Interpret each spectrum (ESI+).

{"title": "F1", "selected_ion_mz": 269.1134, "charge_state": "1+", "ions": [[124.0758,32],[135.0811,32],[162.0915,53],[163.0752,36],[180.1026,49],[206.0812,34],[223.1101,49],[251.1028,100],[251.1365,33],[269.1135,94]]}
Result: C12H17N2O5+; most likely C12H16N2O5 as [M+H]+. No structure assigned. RT 89 s.
Ranked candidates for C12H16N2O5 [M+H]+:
- C=CCC1(CCCCC(=O)O)C(=O)NC(=O)NC1=O (0.26)
- C=CCC1(C(C)CCC(=O)O)C(=O)NC(=O)NC1=O (0.23)
- not listed (0.51)
Fragment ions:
- 124.0758: C7H10NO+
- 135.0811: C9H11O+
- 162.0915: C10H12NO+
- 163.0752: C10H11O2+
- 180.1026: C10H14NO2+
- 206.0812: C11H12NO3+
- 251.1028: C12H15N2O4+
- 269.1135: precursor

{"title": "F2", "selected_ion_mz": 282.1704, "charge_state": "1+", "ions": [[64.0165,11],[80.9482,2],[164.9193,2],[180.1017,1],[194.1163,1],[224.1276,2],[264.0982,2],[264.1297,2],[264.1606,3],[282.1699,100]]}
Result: C15H24NO4+; most likely C15H23NO4 as [M+H]+. No structure assigned. RT 51 s.
Ranked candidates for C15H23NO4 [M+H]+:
- ethyl 4-[bis(2-hydroxypropyl)amino]benzoate, CCOC(=O)c1ccc(N(CC(C)O)CC(C)O)cc1 (0.38)
- not listed (0.62)
Fragment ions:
- 180.1017: C10H14NO2+
- 264.1606: C15H22NO3+
- 282.1699: precursor

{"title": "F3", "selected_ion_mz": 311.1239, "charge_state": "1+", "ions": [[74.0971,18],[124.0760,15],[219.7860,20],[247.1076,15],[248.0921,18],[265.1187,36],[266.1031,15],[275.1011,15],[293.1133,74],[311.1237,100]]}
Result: C14H19N2O6+; most likely C14H18N2O6 as [M+H]+. No structure assigned. RT 87 s.
Fragment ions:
- 74.0971: C4H12N+
- 124.0760: C7H10NO+
- 247.1076: C13H15N2O3+
- 248.0921: C13H14NO4+
- 265.1187: C13H17N2O4+
- 266.1031: C13H16NO5+
- 293.1133: C14H17N2O5+
- 311.1237: precursor

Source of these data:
Source given for the study: environmental samples
Acquired on: Q Exactive HF
Preparation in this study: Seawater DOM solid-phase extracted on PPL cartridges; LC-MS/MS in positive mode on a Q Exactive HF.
Setting: ocean cast 33
Extract: PPL solid-phase extraction
Method: LC-MS/MS positive mode, Q Exactive HF
Material: seawater dissolved organic matter
Project: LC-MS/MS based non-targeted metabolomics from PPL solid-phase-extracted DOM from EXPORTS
Keywords: DOM, LC-MS/MS
MassIVE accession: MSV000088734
